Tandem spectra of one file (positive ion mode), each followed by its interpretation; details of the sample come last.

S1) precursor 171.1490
100.1125 100 C6H14N+ (C3H5NO lost)
171.1491 41 precursor
111.0443 8
86.0972 5 C5H12N+ (C4H7NO lost)
83.0862 4 C6H11+ (C3H8N2O lost)
153.1023 4
128.1434 4
144.1018 4
153.1382 4
126.0915 4
125.0963 4
114.0917 3
99.0921 3
100.0760 3
153.0909 3
84.0815 3
97.0765 3
112.0760 3
111.0808 3
88.9532 3
111.0922 3
141.1025 3
85.0768 3
107.0859 2
83.0610 2
89.0716 2
125.1074 2
98.0969 2
Best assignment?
Likely formula C9H18N2O ([M+H]+, ion C9H19N2O+). Confidence 0.93. tR 0.5 min.

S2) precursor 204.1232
85.0290 100 C4H5O2+
204.1228 44 precursor
126.0552 16 C6H8NO2+ (C3H10O2 lost)
145.0496 14 C6H9O4+ (C3H9N lost)
84.0450 12 C4H6NO+
87.1003 9
86.0970 9 C5H12N+
158.1175 7 C8H16NO2+ (CH2O2 lost)
138.0549 4
144.1020 4
144.0657 2
112.1124 2
Which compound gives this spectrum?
Ion formula C9H18NO4+; adduct and structure open. Confidence 1.00. tR 1.0 min.

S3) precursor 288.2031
288.2026 100 precursor
175.1191 44 C6H15N4O2+
271.1763 22
86.0970 20 C5H12N+
84.0813 15 C5H10N+
116.0709 11 C5H10NO2+
229.1545 9 C11H21N2O3+ (CH5N3 lost)
129.1025 8 C6H13N2O+
171.1495 8
112.0873 8 C5H10N3+
228.1706 7 C11H22N3O2+ (CH4N2O lost)
158.0925 6 C6H12N3O2+
157.1084 4 C6H13N4O+
156.1128 4 C7H14N3O+
115.0869 4 C5H11N2O+
185.1648 3
84.0449 3 C4H6NO+
140.0815 3 C6H10N3O+
199.1437 3
175.1441 3
145.0970 3
130.0864 2
212.1274 2
225.1718 2
130.0974 2 C5H12N3O+
229.1131 2
187.1077 2 C8H15N2O3+
98.0604 2 C5H8NO+
102.0552 2
254.1499 2
147.1126 1
213.1596 1
253.1652 1 C12H21N4O2+ (H2O + NH3 lost)
183.1495 1 C10H19N2O+
273.1028 1
100.0760 1 C5H10NO+
Identity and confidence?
C12H25N5O3, [M+H]+: isoleucylarginine or an isomer (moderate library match). C(=O)(O)C(CCCN=C(N)N)NC(=O)C(N)C(C)CC. Class: Carboxylic acids and derivatives. tR 1.0 min.

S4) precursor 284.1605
141.1022 100 C7H13N2O+
169.0971 73 C8H13N2O2+
213.1234 53 C10H17N2O3+ (C3H5NO lost)
116.0709 30 C5H10NO2+
84.0814 7 C5H10N+
187.1077 7 C8H15N2O3+ (C5H7NO lost)
152.0570 5
120.0811 5 C8H10N+
129.1028 5 C6H13N2O+
110.0717 4 C5H8N3+
136.0757 4 C8H10NO+
86.0971 4 C5H12N+
138.0553 4
98.0605 3
89.0604 3
239.1483 3
156.0769 3
266.1405 3
84.0451 2
248.1040 2
80.9486 2
What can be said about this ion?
Likely formula C13H21N3O4 ([M+H]+, ion C13H22N3O4+). Confidence 0.98. tR 1.1 min.
Ranked candidates for C13H21N3O4 [M+H]+: Ala-Pro-Pro, CC(N)C(=O)N1CCCC1C(=O)N1CCCC1C(=O)O 0.34 | Pro-Ala-Pro, CC(NC(=O)C1CCCN1)C(=O)N1CCCC1C(=O)O 0.06 | something else 0.60

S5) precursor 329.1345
329.1351 100 precursor
116.0710 22 C5H10NO2+
143.0815 11 C6H11N2O2+
187.1079 10 C8H15N2O3+
283.1297 9 C13H19N2O5+ (CH2O2 lost)
169.0970 7 C8H13N2O2+
84.0813 7 C5H10N+
115.0870 6 C5H11N2O+
129.1024 6 C6H13N2O+
86.0970 6 C5H12N+
283.0936 5 C12H15N2O6+ (C2H6O lost)
214.1186 5
314.1107 5 C13H18N2O7+•
268.1046 5 C12H16N2O5+•
209.0920 5 C10H13N2O3+
296.1005 4 C13H16N2O6+•
141.1021 4 C7H13N2O+
150.0795 4 C8H10N2O+•
197.0919 4 C9H13N2O3+
270.1205 4 C12H18N2O5+•
269.1140 4 C12H17N2O5+ (C2H4O2 lost)
80.9486 4
84.0449 3 C4H6NO+
155.0821 3 C7H11N2O2+
173.0931 3 C7H13N2O3+
156.0776 3
82.9455 3
225.1235 3 C11H17N2O3+
110.0718 2
127.0869 2 C6H11N2O+
241.0834 2
138.0552 2 C7H8NO2+
239.1037 2 C11H15N2O4+ (C3H6O3 lost)
311.1261 2
233.0930 2 C12H13N2O3+ (C2H8O4 lost)
163.0869 2 C9H11N2O+
Identity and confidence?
Likely formula C14H20N2O7 ([M+H]+, ion C14H21N2O7+). Confidence 0.78. tR 1.1 min.
Ranked candidates for C14H20N2O7 [M+H]+: CC=C(NC1=C(OC)C(=NCC(=O)O)CC(O)(CO)C1)C(=O)O 0.10 | COC1=C(NCC(=O)O)CC(=CO)C=C1NC(C(=O)O)C(C)O 0.04 | something else 0.86

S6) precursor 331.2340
129.1024 100 C6H13N2O+
84.0814 31 C5H10N+
86.0970 20 C5H12N+
331.2326 14 precursor
200.1394 13 C9H18N3O2+
147.0764 12 C5H11N2O3+
157.1336 10 C8H17N2O+
130.0500 7 C5H8NO3+
143.1177 5 C7H15N2O+
218.1499 5 C9H20N3O3+
80.9485 5
185.1282 4 C9H17N2O2+
84.0449 4
260.1966 4
183.1131 3
155.1179 3
161.0924 3
171.1132 3
189.1234 3
147.1128 3
115.0870 3
197.1287 3
143.0817 3
196.1445 2
242.1500 2
Identity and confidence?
Likely formula C15H30N4O4 ([M+H]+, ion C15H31N4O4+). Confidence 0.99. tR 1.2 min.

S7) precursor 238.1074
178.0863 100 C10H12NO2+ (C2H4O2 lost)
238.1072 86 precursor
164.0705 10 C9H10NO2+ (C3H6O2 lost)
86.0970 6 C5H12N+
220.0961 5 C12H14NO3+ (H2O lost)
84.0814 5 C5H10N+
129.1023 4
160.0756 4
132.0808 3
What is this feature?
Likely formula C12H15NO4 ([M+H]+, ion C12H16NO4+). Confidence 0.89. tR 1.2 min.

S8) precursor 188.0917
126.0551 100 C6H8NO2+ (C2H6O2 lost)
84.0450 96 C4H6NO+
188.0919 12 precursor
128.0707 12 C6H10NO2+ (C2H4O2 lost)
86.0969 8 C5H12N+
111.0444 6 C6H7O2+ (C2H7NO2 lost)
111.0807 5 C7H11O+ (CH3NO3 lost)
170.0814 5 C8H12NO3+ (H2O lost)
146.0811 4 C6H12NO3+ (C2H2O lost)
109.1016 4
142.0863 4
110.0605 4
125.0961 3
84.0815 3
83.0497 3
170.0272 2
87.1004 2
153.0913 2
86.0607 2
170.1180 2
170.0637 2
100.0763 2
156.0661 2
83.0860 2
129.1025 2
What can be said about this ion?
Ion formula C8H14NO4+; adduct and structure open. Confidence 1.00. tR 1.5 min.

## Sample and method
Source given for the study: environmental samples
Mass spectrometer: Q Exactive
Material: seawater dissolved organic matter
Method: IODA acquisition, positive mode
Data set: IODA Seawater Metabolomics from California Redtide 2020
